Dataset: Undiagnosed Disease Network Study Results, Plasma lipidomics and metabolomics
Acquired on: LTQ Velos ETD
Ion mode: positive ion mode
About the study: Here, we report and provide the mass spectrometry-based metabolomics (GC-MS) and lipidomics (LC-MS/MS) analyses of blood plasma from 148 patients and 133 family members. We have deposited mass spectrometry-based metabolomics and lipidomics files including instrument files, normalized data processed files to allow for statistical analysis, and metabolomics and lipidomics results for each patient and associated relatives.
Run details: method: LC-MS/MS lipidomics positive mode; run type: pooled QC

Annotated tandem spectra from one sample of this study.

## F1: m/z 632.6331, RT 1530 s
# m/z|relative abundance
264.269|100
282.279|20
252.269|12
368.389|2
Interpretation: Head-group and chain ions give ceramide: Cer 18:1;O2/24:0, C42H83NO3, [M+H-H2O]+.
Fragment ions: 252.269: C17H34N+; 264.269: C18H34N+; 282.279: C18H36NO+

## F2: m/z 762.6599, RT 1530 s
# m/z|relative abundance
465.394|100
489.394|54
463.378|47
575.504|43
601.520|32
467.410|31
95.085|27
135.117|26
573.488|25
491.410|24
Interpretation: [M+NH4]+ of TG 44:3, C47H84O6 (rule-based lipid annotation).
Fragment ions: 95.085: C7H11+; 135.117: C10H15+; 463.378: C29H51O4+; 465.394: C29H53O4+; 467.410: C29H55O4+; 489.394: C31H53O4+; 491.410: C31H55O4+; 573.488: C37H65O4+; 575.504: C37H67O4+; 601.520: C39H69O4+

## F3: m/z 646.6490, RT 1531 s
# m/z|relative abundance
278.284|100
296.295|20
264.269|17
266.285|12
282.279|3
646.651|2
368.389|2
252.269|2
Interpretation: Composition C43H84NO2+; not identified further. Likely class: Sphingolipids. Confidence 0.99.
Fragment ions: 264.269: C18H34N+; 266.285: C18H36N+; 278.284: C19H36N+; 296.295: C19H38NO+; 646.651: C43H84NO2+ precursor

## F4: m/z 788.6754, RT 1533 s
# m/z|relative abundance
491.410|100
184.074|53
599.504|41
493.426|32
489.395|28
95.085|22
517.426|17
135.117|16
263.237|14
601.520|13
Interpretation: Lipid: TG 46:4 (C49H86O6, [M+NH4]+).
Fragment ions: 95.085: C7H11+; 135.117: C10H15+; 263.237: C18H31O+; 489.395: C31H53O4+; 491.410: C31H55O4+; 493.426: C31H57O4+; 517.426: C33H57O4+; 599.504: C39H67O4+; 601.520: C39H69O4+

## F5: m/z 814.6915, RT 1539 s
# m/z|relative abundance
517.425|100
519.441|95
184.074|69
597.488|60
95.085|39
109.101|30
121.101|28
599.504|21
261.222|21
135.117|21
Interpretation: Level 3: TG 48:5 | C51H88O6 | [M+NH4]+.
Fragment ions: 95.085: C7H11+; 109.101: C8H13+; 121.101: C9H13+; 135.117: C10H15+; 261.222: C18H29O+; 517.425: C33H57O4+; 519.441: C33H59O4+; 597.488: C39H65O4+; 599.504: C39H67O4+

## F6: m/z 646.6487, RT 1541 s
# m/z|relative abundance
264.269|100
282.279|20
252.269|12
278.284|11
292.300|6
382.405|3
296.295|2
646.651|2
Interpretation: Cer 18:1;O2/25:0, C43H85NO3, [M+H-H2O]+; ceramide by its class-specific fragments.
Fragment ions: 252.269: C17H34N+; 264.269: C18H34N+; 278.284: C19H36N+; 282.279: C18H36NO+; 292.300: C20H38N+; 646.651: C43H84NO2+ precursor

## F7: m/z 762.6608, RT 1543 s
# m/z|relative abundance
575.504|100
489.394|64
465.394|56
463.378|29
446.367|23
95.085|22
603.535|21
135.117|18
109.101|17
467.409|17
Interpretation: triacylglycerol; TG 44:3; C47H84O6; [M+NH4]+.
Fragment ions: 95.085: C7H11+; 109.101: C8H13+; 135.117: C10H15+; 463.378: C29H51O4+; 465.394: C29H53O4+; 467.409: C29H55O4+; 489.394: C31H53O4+; 575.504: C37H67O4+; 603.535: C39H71O4+

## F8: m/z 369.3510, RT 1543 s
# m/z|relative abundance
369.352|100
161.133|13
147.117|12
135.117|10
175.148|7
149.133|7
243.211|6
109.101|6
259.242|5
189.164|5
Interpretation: Composition C27H45+; not identified further. Likely class: Steroids and steroid derivatives. Confidence 1.00.
Fragment ions: 109.101: C8H13+; 135.117: C10H15+; 147.117: C11H15+; 149.133: C11H17+; 161.133: C12H17+; 175.148: C13H19+; 189.164: C14H21+; 243.211: C18H27+; 259.242: C19H31+; 369.352: C27H45+ precursor

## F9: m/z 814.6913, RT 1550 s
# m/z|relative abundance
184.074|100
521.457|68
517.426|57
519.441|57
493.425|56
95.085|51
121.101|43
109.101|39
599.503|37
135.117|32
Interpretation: [M+NH4]+ of TG 48:5, C51H88O6 (rule-based lipid annotation).
Fragment ions: 95.085: C7H11+; 109.101: C8H13+; 121.101: C9H13+; 135.117: C10H15+; 493.425: C31H57O4+; 517.426: C33H57O4+; 519.441: C33H59O4+; 521.457: C33H61O4+; 599.503: C39H67O4+

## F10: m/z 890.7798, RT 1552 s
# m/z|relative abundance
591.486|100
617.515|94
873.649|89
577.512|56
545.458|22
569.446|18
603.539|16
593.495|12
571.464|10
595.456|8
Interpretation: Composition C55H104NO7+; not identified further. Confidence 0.97.
Fragment ions: 545.458: C35H61O4+; 591.486: C36H65NO5+•; 595.456: C35H63O7+; 617.515: C39H69O5+

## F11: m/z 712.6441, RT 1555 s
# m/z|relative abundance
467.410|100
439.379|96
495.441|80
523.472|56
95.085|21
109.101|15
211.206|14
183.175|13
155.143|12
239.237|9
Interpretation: [M+NH4]+ of TG 40:0, C43H82O6 (rule-based lipid annotation).
Fragment ions: 95.085: C7H11+; 109.101: C8H13+; 155.143: C10H19O+; 183.175: C12H23O+; 211.206: C14H27O+; 239.237: C16H31O+; 439.379: C27H51O4+; 467.410: C29H55O4+; 495.441: C31H59O4+; 523.472: C33H63O4+

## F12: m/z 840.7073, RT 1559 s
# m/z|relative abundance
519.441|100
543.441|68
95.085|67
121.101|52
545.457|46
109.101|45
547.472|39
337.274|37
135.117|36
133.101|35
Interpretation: triacylglycerol; TG 50:6; C53H90O6; [M+NH4]+.
Fragment ions: 95.085: C7H11+; 109.101: C8H13+; 121.101: C9H13+; 133.101: C10H13+; 135.117: C10H15+; 337.274: C21H37O3+; 519.441: C33H59O4+; 543.441: C35H59O4+; 545.457: C35H61O4+; 547.472: C35H63O4+

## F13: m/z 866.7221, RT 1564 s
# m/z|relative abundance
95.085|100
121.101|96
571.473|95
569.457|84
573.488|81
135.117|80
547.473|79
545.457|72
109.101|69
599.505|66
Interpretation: Level 3: TG 52:7 | C55H92O6 | [M+NH4]+.
Fragment ions: 95.085: C7H11+; 109.101: C8H13+; 121.101: C9H13+; 135.117: C10H15+; 545.457: C35H61O4+; 547.473: C35H63O4+; 569.457: C37H61O4+; 571.473: C37H63O4+; 573.488: C37H65O4+; 599.505: C39H67O4+

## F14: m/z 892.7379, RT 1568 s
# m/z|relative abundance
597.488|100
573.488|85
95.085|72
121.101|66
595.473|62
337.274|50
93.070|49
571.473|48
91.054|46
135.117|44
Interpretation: [M+NH4]+ of TG 54:8, C57H94O6 (rule-based lipid annotation). Sum composition; the individual chains are not resolved.
Fragment ions: 91.054: C7H7+; 93.070: C7H9+; 95.085: C7H11+; 121.101: C9H13+; 135.117: C10H15+; 337.274: C21H37O3+; 571.473: C37H63O4+; 573.488: C37H65O4+; 595.473: C39H63O4+; 597.488: C39H65O4+

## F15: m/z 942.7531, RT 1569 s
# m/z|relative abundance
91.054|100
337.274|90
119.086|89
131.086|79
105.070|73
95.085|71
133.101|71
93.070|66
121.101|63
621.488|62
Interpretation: [M+NH4]+ of TG 58:11, C61H96O6 (rule-based lipid annotation). Only the total of carbons and double bonds is known.
Fragment ions: 91.054: C7H7+; 93.070: C7H9+; 95.085: C7H11+; 105.070: C8H9+; 119.086: C9H11+; 121.101: C9H13+; 131.086: C10H11+; 133.101: C10H13+; 337.274: C21H37O3+; 621.488: C41H65O4+

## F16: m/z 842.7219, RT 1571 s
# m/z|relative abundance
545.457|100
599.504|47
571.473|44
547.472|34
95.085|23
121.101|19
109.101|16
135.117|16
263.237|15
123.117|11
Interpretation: [M+NH4]+ of TG 50:5, C53H92O6 (rule-based lipid annotation).
Fragment ions: 95.085: C7H11+; 109.101: C8H13+; 121.101: C9H13+; 123.117: C9H15+; 135.117: C10H15+; 263.237: C18H31O+; 545.457: C35H61O4+; 547.472: C35H63O4+; 571.473: C37H63O4+; 599.504: C39H67O4+

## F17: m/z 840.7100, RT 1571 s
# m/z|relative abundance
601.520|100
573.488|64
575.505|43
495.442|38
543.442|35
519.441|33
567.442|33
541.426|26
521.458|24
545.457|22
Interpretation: [M+NH4]+ of TG 50:6, C53H90O6 (rule-based lipid annotation). Sum composition; the individual chains are not resolved.
Fragment ions: 495.442: C31H59O4+; 519.441: C33H59O4+; 521.458: C33H61O4+; 541.426: C35H57O4+; 543.442: C35H59O4+; 545.457: C35H61O4+; 567.442: C37H59O4+; 573.488: C37H65O4+; 575.505: C37H67O4+; 601.520: C39H69O4+

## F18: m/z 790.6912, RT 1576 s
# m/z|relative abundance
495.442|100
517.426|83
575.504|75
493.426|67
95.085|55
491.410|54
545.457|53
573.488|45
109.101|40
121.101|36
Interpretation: triacylglycerol; TG 46:3; C49H88O6; [M+NH4]+.
Fragment ions: 95.085: C7H11+; 109.101: C8H13+; 121.101: C9H13+; 491.410: C31H55O4+; 493.426: C31H57O4+; 495.442: C31H59O4+; 517.426: C33H57O4+; 545.457: C35H61O4+; 573.488: C37H65O4+; 575.504: C37H67O4+

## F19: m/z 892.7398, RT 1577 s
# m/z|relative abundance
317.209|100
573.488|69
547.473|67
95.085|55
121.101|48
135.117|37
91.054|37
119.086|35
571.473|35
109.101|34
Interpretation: triacylglycerol; TG 54:8; C57H94O6; [M+NH4]+.
Fragment ions: 91.054: C7H7+; 95.085: C7H11+; 109.101: C8H13+; 119.086: C9H11+; 121.101: C9H13+; 135.117: C10H15+; 547.473: C35H63O4+; 571.473: C37H63O4+; 573.488: C37H65O4+

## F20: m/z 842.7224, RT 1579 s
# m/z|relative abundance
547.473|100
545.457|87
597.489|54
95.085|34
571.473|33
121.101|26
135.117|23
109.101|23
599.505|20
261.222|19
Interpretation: triacylglycerol; TG 50:5; C53H92O6; [M+NH4]+.
Fragment ions: 95.085: C7H11+; 109.101: C8H13+; 121.101: C9H13+; 135.117: C10H15+; 261.222: C18H29O+; 545.457: C35H61O4+; 547.473: C35H63O4+; 571.473: C37H63O4+; 597.489: C39H65O4+; 599.505: C39H67O4+

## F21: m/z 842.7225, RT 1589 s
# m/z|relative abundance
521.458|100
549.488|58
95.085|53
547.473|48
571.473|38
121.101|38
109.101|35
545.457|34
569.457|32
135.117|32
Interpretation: [M+NH4]+ of TG 50:5, C53H92O6 (rule-based lipid annotation).
Fragment ions: 95.085: C7H11+; 109.101: C8H13+; 121.101: C9H13+; 135.117: C10H15+; 521.458: C33H61O4+; 545.457: C35H61O4+; 547.473: C35H63O4+; 549.488: C35H65O4+; 569.457: C37H61O4+; 571.473: C37H63O4+

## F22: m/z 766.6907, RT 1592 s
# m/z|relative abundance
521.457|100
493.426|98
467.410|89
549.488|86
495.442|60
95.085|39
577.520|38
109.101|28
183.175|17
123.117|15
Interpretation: triacylglycerol; TG 44:1; C47H88O6; [M+NH4]+.
Fragment ions: 95.085: C7H11+; 109.101: C8H13+; 123.117: C9H15+; 183.175: C12H23O+; 467.410: C29H55O4+; 493.426: C31H57O4+; 495.442: C31H59O4+; 521.457: C33H61O4+; 549.488: C35H65O4+; 577.520: C37H69O4+

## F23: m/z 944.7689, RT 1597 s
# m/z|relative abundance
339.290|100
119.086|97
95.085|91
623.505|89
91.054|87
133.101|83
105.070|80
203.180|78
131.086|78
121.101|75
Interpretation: triacylglycerol; TG 58:10; C61H98O6; [M+NH4]+.
Fragment ions: 91.054: C7H7+; 95.085: C7H11+; 105.070: C8H9+; 119.086: C9H11+; 121.101: C9H13+; 131.086: C10H11+; 133.101: C10H13+; 203.180: C15H23+; 339.290: C21H39O3+; 623.505: C41H67O4+

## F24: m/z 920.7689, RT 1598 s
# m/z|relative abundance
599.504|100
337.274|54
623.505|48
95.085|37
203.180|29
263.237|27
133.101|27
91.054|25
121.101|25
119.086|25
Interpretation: triacylglycerol; TG 56:8; C59H98O6; [M+NH4]+.
Fragment ions: 91.054: C7H7+; 95.085: C7H11+; 119.086: C9H11+; 121.101: C9H13+; 133.101: C10H13+; 203.180: C15H23+; 263.237: C18H31O+; 337.274: C21H37O3+; 599.504: C39H67O4+; 623.505: C41H67O4+

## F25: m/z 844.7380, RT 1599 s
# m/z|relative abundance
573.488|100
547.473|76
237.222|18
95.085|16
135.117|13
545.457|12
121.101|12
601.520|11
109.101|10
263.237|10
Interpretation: triacylglycerol; TG 50:4; C53H94O6; [M+NH4]+.
Fragment ions: 95.085: C7H11+; 109.101: C8H13+; 121.101: C9H13+; 135.117: C10H15+; 237.222: C16H29O+; 263.237: C18H31O+; 545.457: C35H61O4+; 547.473: C35H63O4+; 573.488: C37H65O4+; 601.520: C39H69O4+

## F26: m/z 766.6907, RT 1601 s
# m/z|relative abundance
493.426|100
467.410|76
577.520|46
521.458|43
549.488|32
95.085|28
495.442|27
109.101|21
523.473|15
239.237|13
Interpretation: [M+NH4]+ of TG 44:1, C47H88O6 (rule-based lipid annotation). Sum composition; the individual chains are not resolved.
Fragment ions: 95.085: C7H11+; 109.101: C8H13+; 239.237: C16H31O+; 467.410: C29H55O4+; 493.426: C31H57O4+; 495.442: C31H59O4+; 521.458: C33H61O4+; 523.473: C33H63O4+; 549.488: C35H65O4+; 577.520: C37H69O4+

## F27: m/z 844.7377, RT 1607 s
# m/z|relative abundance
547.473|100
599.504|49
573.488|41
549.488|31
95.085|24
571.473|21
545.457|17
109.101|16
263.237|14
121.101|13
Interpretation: Level 3: TG 50:4 | C53H94O6 | [M+NH4]+.
Fragment ions: 95.085: C7H11+; 109.101: C8H13+; 121.101: C9H13+; 263.237: C18H31O+; 545.457: C35H61O4+; 547.473: C35H63O4+; 549.488: C35H65O4+; 571.473: C37H63O4+; 573.488: C37H65O4+; 599.504: C39H67O4+

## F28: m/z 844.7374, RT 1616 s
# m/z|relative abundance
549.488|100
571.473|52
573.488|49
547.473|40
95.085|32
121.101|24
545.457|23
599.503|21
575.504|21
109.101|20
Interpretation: Lipid: TG 50:4 (C53H94O6, [M+NH4]+). Sum composition; the individual chains are not resolved.
Fragment ions: 95.085: C7H11+; 109.101: C8H13+; 121.101: C9H13+; 545.457: C35H61O4+; 547.473: C35H63O4+; 549.488: C35H65O4+; 571.473: C37H63O4+; 573.488: C37H65O4+; 575.504: C37H67O4+; 599.503: C39H67O4+

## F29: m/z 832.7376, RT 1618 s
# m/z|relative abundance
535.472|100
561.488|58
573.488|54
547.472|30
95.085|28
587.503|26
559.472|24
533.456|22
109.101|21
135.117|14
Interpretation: triacylglycerol; TG 49:3; C52H94O6; [M+NH4]+.
Fragment ions: 95.085: C7H11+; 109.101: C8H13+; 135.117: C10H15+; 533.456: C34H61O4+; 535.472: C34H63O4+; 547.472: C35H63O4+; 559.472: C36H63O4+; 561.488: C36H65O4+; 573.488: C37H65O4+; 587.503: C38H67O4+

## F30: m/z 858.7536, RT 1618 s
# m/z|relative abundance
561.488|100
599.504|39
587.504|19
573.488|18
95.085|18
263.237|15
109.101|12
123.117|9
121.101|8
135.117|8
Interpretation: Lipid: TG 51:4 (C54H96O6, [M+NH4]+). Sum composition; the individual chains are not resolved.
Fragment ions: 95.085: C7H11+; 109.101: C8H13+; 121.101: C9H13+; 123.117: C9H15+; 135.117: C10H15+; 263.237: C18H31O+; 561.488: C36H65O4+; 573.488: C37H65O4+; 587.504: C38H67O4+; 599.504: C39H67O4+

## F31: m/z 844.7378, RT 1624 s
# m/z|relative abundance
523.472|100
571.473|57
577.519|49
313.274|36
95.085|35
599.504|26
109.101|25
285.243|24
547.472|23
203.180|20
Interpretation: triacylglycerol; TG 50:4; C53H94O6; [M+NH4]+.
Fragment ions: 95.085: C7H11+; 109.101: C8H13+; 203.180: C15H23+; 285.243: C17H33O3+; 313.274: C19H37O3+; 523.472: C33H63O4+; 547.472: C35H63O4+; 571.473: C37H63O4+; 577.519: C37H69O4+; 599.504: C39H67O4+

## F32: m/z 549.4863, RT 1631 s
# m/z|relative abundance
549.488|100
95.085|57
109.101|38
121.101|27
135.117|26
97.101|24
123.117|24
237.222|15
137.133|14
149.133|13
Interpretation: Composition C35H65O4+; not identified further. Likely class: Glycerolipids. Confidence 0.99.
Fragment ions: 95.085: C7H11+; 97.101: C7H13+; 109.101: C8H13+; 121.101: C9H13+; 123.117: C9H15+; 135.117: C10H15+; 137.133: C10H17+; 149.133: C11H17+; 237.222: C16H29O+; 549.488: C35H65O4+ precursor

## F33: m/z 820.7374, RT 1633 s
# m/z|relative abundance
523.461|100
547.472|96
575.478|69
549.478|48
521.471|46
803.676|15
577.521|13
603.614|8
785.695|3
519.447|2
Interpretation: Composition C51H98NO6+; not identified further. Likely class: Glycerolipids. Confidence 0.97.
Fragment ions: 547.472: C35H63O4+; 577.521: C37H69O4+

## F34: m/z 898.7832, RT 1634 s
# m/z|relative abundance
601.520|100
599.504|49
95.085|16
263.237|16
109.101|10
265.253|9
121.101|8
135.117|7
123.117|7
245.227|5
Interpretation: triacylglycerol; TG 54:5; C57H100O6; [M+NH4]+.
Fragment ions: 95.085: C7H11+; 109.101: C8H13+; 121.101: C9H13+; 123.117: C9H15+; 135.117: C10H15+; 245.227: C18H29+; 263.237: C18H31O+; 265.253: C18H33O+; 599.504: C39H67O4+; 601.520: C39H69O4+

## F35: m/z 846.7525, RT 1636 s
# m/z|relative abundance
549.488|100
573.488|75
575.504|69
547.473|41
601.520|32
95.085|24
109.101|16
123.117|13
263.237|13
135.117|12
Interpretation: Level 3: TG 50:3 | C53H96O6 | [M+NH4]+.
Fragment ions: 95.085: C7H11+; 109.101: C8H13+; 123.117: C9H15+; 135.117: C10H15+; 263.237: C18H31O+; 547.473: C35H63O4+; 549.488: C35H65O4+; 573.488: C37H65O4+; 575.504: C37H67O4+; 601.520: C39H69O4+

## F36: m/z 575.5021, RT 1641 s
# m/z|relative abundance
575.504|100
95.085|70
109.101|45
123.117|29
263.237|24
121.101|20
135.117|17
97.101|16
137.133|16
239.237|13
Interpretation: Composition C37H67O4+; not identified further. Likely class: Glycerolipids. Confidence 0.99.
Fragment ions: 95.085: C7H11+; 97.101: C7H13+; 109.101: C8H13+; 121.101: C9H13+; 123.117: C9H15+; 135.117: C10H15+; 137.133: C10H17+; 239.237: C16H31O+; 263.237: C18H31O+; 575.504: C37H67O4+ precursor

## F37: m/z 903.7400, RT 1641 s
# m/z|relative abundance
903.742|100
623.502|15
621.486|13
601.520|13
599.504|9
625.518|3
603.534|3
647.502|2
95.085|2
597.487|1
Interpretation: C57H100NaO6+; most likely C57H100O6 as [M+Na]+. No structure assigned. Confidence 0.95.
Fragment ions: 95.085: C7H11+; 599.504: C39H67O4+; 601.520: C39H69O4+; 647.502: C41H68NaO4+; 903.742: C57H100NaO6+ precursor

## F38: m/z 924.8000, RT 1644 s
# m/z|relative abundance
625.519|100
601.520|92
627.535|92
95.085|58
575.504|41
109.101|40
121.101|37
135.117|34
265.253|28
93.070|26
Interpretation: Lipid: TG 56:6 (C59H102O6, [M+NH4]+).
Fragment ions: 93.070: C7H9+; 95.085: C7H11+; 109.101: C8H13+; 121.101: C9H13+; 135.117: C10H15+; 265.253: C18H33O+; 575.504: C37H67O4+; 601.520: C39H69O4+; 625.519: C41H69O4+; 627.535: C41H71O4+
